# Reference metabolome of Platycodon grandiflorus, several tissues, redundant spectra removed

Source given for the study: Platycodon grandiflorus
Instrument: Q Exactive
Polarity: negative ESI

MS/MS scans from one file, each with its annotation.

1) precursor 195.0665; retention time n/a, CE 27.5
"59.0139","14"[C2H3O2-]  "69.0517","16"  "78.9591","15"  "105.0197","15"[C3H5O4- (loss of C7H6)]  "107.0504","18"[C7H7O- (loss of C3H4O3)]  "121.0297","47"[C7H5O2- (loss of C3H6O2)]  "122.0379","17"[C7H6O2-•]  "150.0325","20"[C8H6O3-•]  "152.9178","53"  "165.0197","29"[C8H5O4- (loss of C2H6)]  "165.0556","18"[C9H9O3- (loss of CH2O)]  "167.9048","21"  "180.0430","100"[C9H8O4-•]  "195.0664","31"[precursor]
The ion is C10H11O4-. Likely class: Phenols.

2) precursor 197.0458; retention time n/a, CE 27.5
"95.0140","19"[C5H3O2-]  "121.0297","5"[C7H5O2- (loss of C2H4O3)]  "123.0091","69"  "138.0324","17"[C7H6O3-•]  "153.0561","7"[C8H9O3- (loss of CO2)]  "160.8426","3"  "162.8390","8"  "166.9988","50"  "167.9931","8"  "182.0223","100"[C8H6O5-•]  "183.0158","8"  "197.0458","23"[precursor]
Putatively Syringic acid (C9H10O5, [M-H]-): COc1cc(C(=O)O)cc(OC)c1O Ambiguous: 2-Hydroxy-3,4-Dimethoxybenzoic Acid (COc1ccc(C(=O)O)c(O)c1OC) fits too.

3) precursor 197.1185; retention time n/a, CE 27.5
"95.0139","3"[C5H3O2-]  "111.0817","30"[C7H11O- (loss of C4H6O2)]  "112.0168","16"[C5H4O3-•]  "123.0091","11"  "137.0975","55"[C9H13O- (loss of C2H4O2)]  "138.0326","3"  "153.1287","62"[C10H17O- (loss of CO2)]  "154.1320","3"  "162.8393","4"  "166.9986","9"  "167.9940","12"  "182.0223","20"  "183.0172","10"  "197.1185","100"[precursor]
The ion is C11H17O3-.

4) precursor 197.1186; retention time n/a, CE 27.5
"97.0660","16"[C6H9O-]  "99.0816","5"[C6H11O- (loss of C5H6O2)]  "122.0375","3"  "123.0090","7"  "153.1287","100"[C10H17O- (loss of CO2)]  "154.1321","3"  "166.9986","4"  "167.9938","6"  "179.1080","21"[C11H15O2- (loss of H2O)]  "182.0223","8"  "183.0173","8"  "197.1185","7"[precursor]
The ion is C11H17O3-.

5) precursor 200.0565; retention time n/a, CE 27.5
"59.0138","11"[C2H3O2-]  "70.0298","14"[C3H4NO-]  "72.0456","9"[C3H6NO-]  "84.0458","9"[C4H6NO-]  "94.0301","9"[C5H4NO-]  "98.0249","24"[C4H4NO2-]  "110.0249","36"[C5H4NO2- (loss of C3H6O3)]  "112.0406","19"[C5H6NO2- (loss of C3H4O3)]  "136.0406","10"[C7H6NO2- (loss of CH2O2 + H2O)]  "138.0562","61"[C7H8NO2- (loss of CH2O3)]  "154.0511","40"[C7H8NO3- (loss of CH2O2)]  "156.0667","35"[C7H10NO3- (loss of CO2)]  "182.0461","39"[C8H8NO4- (loss of H2O)]  "200.0566","100"[precursor]
The ion is C8H10NO5-.

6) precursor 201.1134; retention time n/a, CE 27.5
"57.0345","7"[C3H5O-]  "59.0139","18"  "99.9262","3"  "111.0817","5"[C7H11O- (loss of C3H6O3)]  "137.0977","3"[C9H13O- (loss of CH2O2 + H2O)]  "139.1131","100"[C9H15O- (loss of CH2O3)]  "140.1163","5"  "141.9316","4"  "183.1029","45"[C10H15O3- (loss of H2O)]  "184.1061","2"  "201.1134","90"[precursor]
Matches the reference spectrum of Sebacic acid. Formula C10H18O4, ion [M-H]-, structure O=C(O)CCCCCCCCC(=O)O. In shorthand, FA 10:1;O2. Belongs to Lipids and lipid-like molecules / Fatty Acyls.

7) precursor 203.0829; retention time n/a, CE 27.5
"59.0138","2"  "72.0092","24"[C2H2NO2-]  "74.0249","32"[C2H4NO2- glycinate]  "116.0508","100"[C8H6N- (loss of C3H5NO2)]  "117.0544","3"  "130.0663","3"[C9H8N- (loss of C2H3NO2)]  "142.0664","28"[C10H8N- (loss of CH3NO2)]  "159.0931","15"[C10H11N2- (loss of CO2)]  "186.0562","3"[C11H8NO2- (loss of NH3)]  "203.0829","52"[precursor]
C11H12N2O2, seen as [M-H]-. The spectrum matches Tryptophan, NC(Cc1c[nH]c2ccccc12)C(=O)O (MSI level 2).

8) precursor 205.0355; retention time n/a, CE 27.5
"59.0139","90"[C2H3O2-]  "71.0139","100"[C3H3O2-]  "72.9931","61"[C2HO3-]  "73.0296","21"[C3H5O2-]  "75.0088","45"[C2H3O3-]  "83.0140","20"[C4H3O2-]  "87.0089","61"[C3H3O3-]  "99.0090","44"[C4H3O3-]  "111.0090","67"[C5H3O3- (loss of C2H6O4)]  "112.9882","19"[C4HO4- (loss of C3H8O3)]  "115.0039","98"[C4H3O4- (loss of C3H6O3)]  "129.0198","18"[C5H5O4- (loss of C2H4O3)]  "142.9989","20"[C5H3O5- (loss of C2H6O2)]  "154.9991","18"
The ion is C7H9O7-.

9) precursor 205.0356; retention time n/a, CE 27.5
"59.0138","84"[C2H3O2-]  "68.9982","19"[C3HO2-]  "71.0139","100"[C3H3O2-]  "72.9931","53"[C2HO3-]  "75.0088","51"[C2H3O3-]  "83.0137","18"[C4H3O2-]  "87.0089","50"[C3H3O3-]  "99.0089","49"[C4H3O3-]  "111.0090","20"[C5H3O3- (loss of C2H6O4)]  "112.9883","56"[C4HO4- (loss of C3H8O3)]  "115.0038","99"[C4H3O4- (loss of C3H6O3)]  "129.0193","23"[C5H5O4- (loss of C2H4O3)]  "142.9987","21"[C5H3O5- (loss of C2H6O2)]  "145.0142","17"[C5H5O5- (loss of C2H4O2)]
The ion is C7H9O7-.

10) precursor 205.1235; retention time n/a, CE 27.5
"57.0345","13"[C3H5O-]  "147.0818","29"[C10H11O- (loss of C3H6O)]  "149.0974","6"[C10H13O- (loss of C3H4O)]  "161.0974","5"[C11H13O- (loss of C2H4O)]  "163.1131","11"[C11H15O- (loss of C2H2O)]  "171.0819","4"[C12H11O- (loss of CH6O)]  "175.1130","5"[C12H15O- (loss of CH2O)]  "177.1287","8"[C12H17O- (loss of CO)]  "187.1131","28"[C13H15O- (loss of H2O)]  "188.0847","4"  "189.0924","15"[C12H13O2- (loss of CH4)]  "190.1000","6"[C12H14O2-•]  "203.1079","11"  "205.1236","100"[precursor]
C13H17O2-; most likely C13H18O2 as [M-H]-. No structure assigned.

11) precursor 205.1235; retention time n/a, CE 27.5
"57.0345","14"[C3H5O-]  "107.0503","4"[C7H7O- (loss of C6H10O)]  "147.0818","27"[C10H11O- (loss of C3H6O)]  "161.0975","4"[C11H13O- (loss of C2H4O)]  "163.1131","12"[C11H15O- (loss of C2H2O)]  "171.0819","6"[C12H11O- (loss of CH6O)]  "172.0893","5"[C12H12O-•]  "175.1134","5"[C12H15O- (loss of CH2O)]  "177.1288","9"[C12H17O- (loss of CO)]  "187.1130","27"[C13H15O- (loss of H2O)]  "189.0923","17"[C12H13O2- (loss of CH4)]  "190.0999","8"[C12H14O2-•]  "203.1079","11"  "205.1235","100"[precursor]
C13H17O2-; most likely C13H18O2 as [M-H]-. No structure assigned.

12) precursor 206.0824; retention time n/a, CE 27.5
"58.0298","40"[C2H4NO-]  "70.0299","14"[C3H4NO-]  "72.0092","7"[C2H2NO2-]  "91.0554","13"[C7H7-]  "147.0454","36"[C9H7O2- (loss of C2H5NO)]  "164.0718","100"[C9H10NO2- (loss of C2H2O)]  "165.0753","4"  "206.0826","33"[precursor]
C11H13NO3, seen as [M-H]-. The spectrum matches N-acetylphenylalanine, CC(=O)NC(Cc1ccccc1)C(=O)O (MSI level 2). A positional isomer or stereoisomer could give the same spectrum. Class: Carboxylic acids and derivatives.

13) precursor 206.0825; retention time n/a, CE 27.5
"58.0298","100"[C2H4NO-]  "59.0137","3"  "70.0299","9"[C3H4NO-]  "72.0091","5"[C2H2NO2-]  "91.0554","6"[C7H7-]  "147.0454","29"[C9H7O2- (loss of C2H5NO)]  "164.0718","90"[C9H10NO2- (loss of C2H2O)]  "165.0751","5"  "177.0193","3"  "192.0427","3"  "206.0822","37"[precursor]
N-acetylphenylalanine, C11H13NO3, [M-H]-, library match (level 2). SMILES CC(=O)NC(Cc1ccccc1)C(=O)O Stereochemistry is not determined.

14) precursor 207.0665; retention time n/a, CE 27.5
"93.0347","3"  "95.0503","6"  "105.0346","3"  "121.0297","8"[C7H5O2- (loss of C4H6O2)]  "135.0454","9"  "149.0246","18"[C8H5O3- (loss of C3H6O)]  "163.0401","3"  "177.0195","100"[C9H5O4- (loss of C2H6)]  "178.0232","4"  "192.0431","97"[C10H8O4-•]  "193.0462","4"  "207.0664","22"[precursor]
Level 2: Sinapaldehyde | C11H12O4 | [M-H]- | COc1cc(C=CC=O)cc(OC)c1O. Belongs to Benzenoids / Phenols.

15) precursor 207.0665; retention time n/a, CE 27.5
"105.0346","5"[C7H5O-]  "133.0297","37"[C8H5O2- (loss of C3H6O2)]  "149.0243","2"[C8H5O3- (loss of C3H6O)]  "164.0478","3"  "177.0194","13"[C9H5O4- (loss of C2H6)]  "192.0430","100"[C10H8O4-•]  "193.0464","5"  "207.0664","15"[precursor]
Neutral formula C11H12O4 ([M-H]-); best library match Methyl ferulate, SMILES COC(=O)C=Cc1ccc(O)c(OC)c1. Isomers are not excluded.

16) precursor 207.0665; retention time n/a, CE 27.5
"93.0347","3"  "95.0503","6"  "105.0346","3"  "121.0297","8"[C7H5O2- (loss of C4H6O2)]  "135.0454","9"  "149.0246","18"[C8H5O3- (loss of C3H6O)]  "163.0401","3"  "177.0195","100"[C9H5O4- (loss of C2H6)]  "178.0232","4"  "192.0431","97"[C10H8O4-•]  "193.0462","4"  "207.0664","22"[precursor]
[M-H]- of Sinapaldehyde (C11H12O4); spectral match. COc1cc(C=CC=O)cc(OC)c1O Stereochemistry is not determined.

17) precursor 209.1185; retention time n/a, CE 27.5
"57.0345","3"[C3H5O-]  "59.0139","100"[C2H3O2- acetate or sugar cross-ring ion]  "97.0663","2"[C6H9O-]  "109.0662","3"[C7H9O-]  "121.0297","23"  "165.1291","4"[C11H17O- (loss of CO2)]  "209.1187","12"[precursor]
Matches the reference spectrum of Jasmonic acid. Formula C12H18O3, ion [M-H]-, structure CCC=CCC1C(=O)CCC1CC(=O)O. Regioisomers cannot be ruled out by MS2. Class: Fatty Acyls.

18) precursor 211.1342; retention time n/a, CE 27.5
"57.0345","1"[C3H5O-]  "59.0138","2"[C2H3O2-]  "61.9884","1"  "85.0045","1"  "95.0140","1"[C5H3O2-]  "141.8668","1"  "151.0403","1"  "151.1130","4"[C10H15O- (loss of C2H4O2)]  "165.1283","1"[C11H17O- (loss of CH2O2)]  "167.1080","1"[C10H15O2- (loss of C2H4O)]  "167.1443","10"[C11H19O- (loss of CO2)]  "183.1391","1"[C11H19O2- (loss of CO)]  "193.1235","7"[C12H17O2- (loss of H2O)]  "211.1341","100"[precursor]
The ion is C12H19O3-.

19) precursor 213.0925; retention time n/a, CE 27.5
"63.0241","94"[C5H3-]  "77.0397","9"[C6H5-]  "86.0164","10"  "87.0240","27"  "119.0504","26"[C8H7O- (loss of C6H6O)]  "129.0712","8"[C10H9- (loss of C4H4O2)]  "130.0425","9"  "143.0506","13"[C10H7O- (loss of C4H6O)]  "154.0428","8"  "157.0661","100"[C11H9O- (loss of C3H4O)]  "167.0502","10"[C12H7O- (loss of C2H6O)]  "169.0658","9"[C12H9O- (loss of C2H4O)]  "183.0816","27"[C13H11O- (loss of CH2O)]  "213.0920","17"[precursor]
C14H13O2-; most likely C14H14O2 as [M-H]-. No structure assigned.
Ranked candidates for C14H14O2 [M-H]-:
Ichthyothereol, CC#CC#CC#CC=CC1OCCCC1O: 12%
6-non-1-en-3,5,7-triynyloxan-2-ol, CC#CC#CC#CC=CC1CCCC(O)O1: 5%
CC#CC#CC#CC1OC1C=CCCCO (in silico): 5%
3-[(E)-non-1-en-3,5,7-triynyl]oxan-2-ol, CC#CC#CC#CC=CC1CCCOC1O: 4%
something else: 74%

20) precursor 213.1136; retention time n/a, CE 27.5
"169.1236","100"[C10H17O2- (loss of CO2)]  "170.1270","3"  "197.9921","3"  "213.1134","95"[precursor]
C11H17O4-; most likely C11H18O4 as [M-H]-. No structure assigned.

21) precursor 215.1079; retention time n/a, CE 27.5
"65.0397","26"[C5H5-]  "89.0398","40"[C7H5-]  "106.0428","17"[C7H6O-•]  "119.0507","13"[C8H7O- (loss of C6H8O)]  "130.0425","17"[C9H6O-•]  "143.0501","9"[C10H7O- (loss of C4H8O)]  "156.0583","24"[C11H8O-•]  "157.0664","7"[C11H9O- (loss of C3H6O)]  "159.0816","58"[C11H11O- (loss of C3H4O)]  "169.0664","19"[C12H9O- (loss of C2H6O)]  "170.0733","11"[C12H10O-•]  "183.0812","10"[C13H11O- (loss of CH4O)]  "185.0974","100"[C13H13O- (loss of CH2O)]  "215.1079","98"[precursor]
C14H15O2-; most likely C14H16O2 as [M-H]-. No structure assigned.
Ranked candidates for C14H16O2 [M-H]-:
3-[(1E,3E,5E)-hepta-1,3,5-trienyl]-2-(hydroxymethyl)phenol, CC=CC=CC=Cc1cccc(O)c1CO: 13%
tetradeca-1,8,10-trien-4,6-diyne-1,14-diol, OC=CCC#CC#CC=CC=CCCCO: 5%
tetradeca-4,6,12-trien-8,10-diyne-1,3-diol, CC=CC#CC#CC=CC=CC(O)CCO: 5%
CC=CC#CC#CC1OC1C=CCCCO: 4%
something else: 73%

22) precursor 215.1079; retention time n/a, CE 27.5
"65.0397","11"[C5H5-]  "89.0398","18"[C7H5-]  "106.0425","7"  "119.0502","6"[C8H7O- (loss of C6H8O)]  "130.0426","10"[C9H6O-•]  "143.0502","6"[C10H7O- (loss of C4H8O)]  "156.0582","17"[C11H8O-•]  "157.0659","5"[C11H9O- (loss of C3H6O)]  "159.0817","34"[C11H11O- (loss of C3H4O)]  "167.0866","4"[C13H11- (loss of CH4O2)]  "169.0660","7"[C12H9O- (loss of C2H6O)]  "183.0817","6"[C13H11O- (loss of CH4O)]  "185.0974","68"[C13H13O- (loss of CH2O)]  "215.1078","100"[precursor]
C14H15O2-; most likely C14H16O2 as [M-H]-. No structure assigned.
Ranked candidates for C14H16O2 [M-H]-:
3-[(1E,3E,5E)-hepta-1,3,5-trienyl]-2-(hydroxymethyl)phenol, CC=CC=CC=Cc1cccc(O)c1CO: 13%
tetradeca-1,8,10-trien-4,6-diyne-1,14-diol, OC=CCC#CC#CC=CC=CCCCO: 5%
tetradeca-4,6,12-trien-8,10-diyne-1,3-diol, CC=CC#CC#CC=CC=CC(O)CCO: 5%
CC=CC#CC#CC1OC1C=CCCCO: 4%
something else: 73%

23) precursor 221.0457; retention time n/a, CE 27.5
"59.0138","3"  "163.0039","17"  "190.9988","100"  "192.0021","4"  "206.0222","39"[C10H6O5-•]  "221.0456","11"[precursor]
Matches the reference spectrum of Isofraxidin. Formula C11H10O5, ion [M-H]-, structure COc1cc2ccc(=O)oc2c(OC)c1O. Belongs to Phenylpropanoids and polyketides > Coumarins and derivatives.

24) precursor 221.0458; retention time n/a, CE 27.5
"59.0139","7"  "71.0139","2"  "163.0039","16"  "190.9988","100"  "192.0023","4"  "206.0222","41"[C10H6O5-•]  "221.0457","12"[precursor]
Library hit: Isofraxidin; C11H10O5; [M-H]-; c1(O)c(OC)cc2ccc(=O)oc2c1OC.

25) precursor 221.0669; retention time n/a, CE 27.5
"59.0139","100"[C2H3O2-]  "63.9133","2"  "71.0139","43"[C3H3O2-]  "73.0296","46"[C3H5O2-]  "75.0088","4"  "83.0141","12"[C4H3O2-]  "85.0296","10"[C4H5O2-]  "89.0245","5"[C3H5O3-]  "101.0246","32"[C4H5O3-]  "113.0247","24"[C5H5O3-]  "131.0355","4"[C5H7O4- (loss of C3H6O3)]  "135.0098","3"  "190.9985","3"
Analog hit: Rhamnose | CC(O)C(O)C(O)C(O)C=O | [M+HCOO]- | delta +12.0000 | +C. Ion C8H13O7-, neutral C7H12O5. The link is tentative.

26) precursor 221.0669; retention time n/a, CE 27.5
"59.0138","100"[C2H3O2-]  "69.0345","4"[C4H5O-]  "71.0139","58"[C3H3O2-]  "72.9933","4"[C2HO3-]  "73.0296","50"[C3H5O2-]  "83.0139","9"[C4H3O2-]  "83.0503","4"[C5H7O-]  "85.0296","19"[C4H5O2-]  "89.0248","7"[C3H5O3-]  "101.0246","31"[C4H5O3-]  "113.0246","23"[C5H5O3-]  "131.0349","4"[C5H7O4- (loss of C3H6O3)]  "149.0608","4"  "206.0218","5"
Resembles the [M-H]- spectrum of 2,3,4,5-tetrahydroxy-6-oxohexanoic acid (O=CC(O)C(O)C(O)C(O)C(=O)O, m/z 193.0354); the precursor differs by +C2H4. Ion C8H13O7-, neutral C8H14O7. The scaffold is a hypothesis.

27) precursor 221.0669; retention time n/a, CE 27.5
"51.9421","4"  "59.0139","100"[C2H3O2-]  "71.0139","39"[C3H3O2-]  "73.0296","40"[C3H5O2-]  "75.0090","4"  "83.0139","7"[C4H3O2-]  "85.0297","11"[C4H5O2-]  "101.0249","21"[C4H5O3-]  "113.0244","33"[C5H5O3-]  "131.0356","6"[C5H7O4- (loss of C3H6O3)]
Level 3: related to the [M+HCOO]- ion of Rhamnose, CC(O)C(O)C(O)C(O)C=O, with +C (+12.0000 Da). Formula C7H12O5, [M+HCOO]-. The formula is firmer than the structure.

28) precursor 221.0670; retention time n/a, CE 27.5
"59.0138","100"[C2H3O2-]  "61.9879","7"  "71.0138","28"[C3H3O2-]  "71.0503","9"[C4H7O-]  "73.0295","18"[C3H5O2-]  "82.0689","7"  "85.0295","14"[C4H5O2-]  "98.9946","6"  "101.0246","9"[C4H5O3-]  "113.0247","12"[C5H5O3-]  "134.0370","13"  "178.9854","16"  "190.0515","7"  "218.0479","7"
The ion is C8H13O7-.

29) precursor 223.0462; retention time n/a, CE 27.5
"69.0972","10"  "72.9932","49"[C2HO3-]  "75.0089","8"[C2H3O3-]  "81.0347","20"[C5H5O-]  "85.0296","42"[C4H5O2-]  "99.0090","26"[C4H3O3-]  "125.0247","70"[C6H5O3- (loss of CH6O5)]  "129.0196","94"[C5H5O4- (loss of C2H6O4)]  "143.0354","10"[C6H7O4- (loss of CH4O4)]  "147.0302","36"[C5H7O5- (loss of C2H4O3)]  "193.0143","8"  "205.0356","45"[C7H9O7- (loss of H2O)]  "208.0380","11"  "223.0459","100"[precursor]
C7H11O8-; most likely C7H12O8 as [M-H]-. No structure assigned. Likely class: Hydroxy acids and derivatives.
Ranked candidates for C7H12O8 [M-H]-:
2,3,4,5-tetrahydroxyheptanedioic acid, O=C(O)CC(O)C(O)C(O)C(O)C(=O)O: 13%
2,3,4,6-tetrahydroxyheptanedioic acid, O=C(O)C(O)CC(O)C(O)C(O)C(=O)O (in silico): 12%
3-(1,2-dihydroxyethyl)-2,4-dihydroxypentanedioic acid, O=C(O)C(O)C(C(O)CO)C(O)C(=O)O: 5%
2,3,4,5-tetrahydroxy-5-(3-hydroxyoxiran-2-yl)pentanoic acid, O=C(O)C(O)C(O)C(O)C(O)C1OC1O: 4%
something else: 66%

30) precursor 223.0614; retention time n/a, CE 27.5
"93.0347","18"[C6H5O-]  "121.0297","32"[C7H5O2-]  "135.0453","12"[C8H7O2- (loss of C3H4O3)]  "149.0246","75"[C8H5O3- (loss of C3H6O2)]  "152.0116","21"[C7H4O4-•]  "163.0402","20"[C9H7O3- coumarate]  "164.0481","41"[C9H8O3-•]  "165.0194","16"[C8H5O4- (loss of C3H6O)]  "167.0350","4"[C8H7O4- (loss of C3H4O)]  "169.0509","9"[C8H9O4- (loss of C3H2O)]  "179.0717","14"[C10H11O3- (loss of CO2)]  "193.0143","77"[C9H5O5- (loss of C2H6)]  "208.0378","100"[C10H8O5-•]  "223.0616","51"[precursor]
Sinapic acid, C11H12O5, [M-H]-, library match (level 2). SMILES COc1cc(C=CC(=O)O)cc(OC)c1O
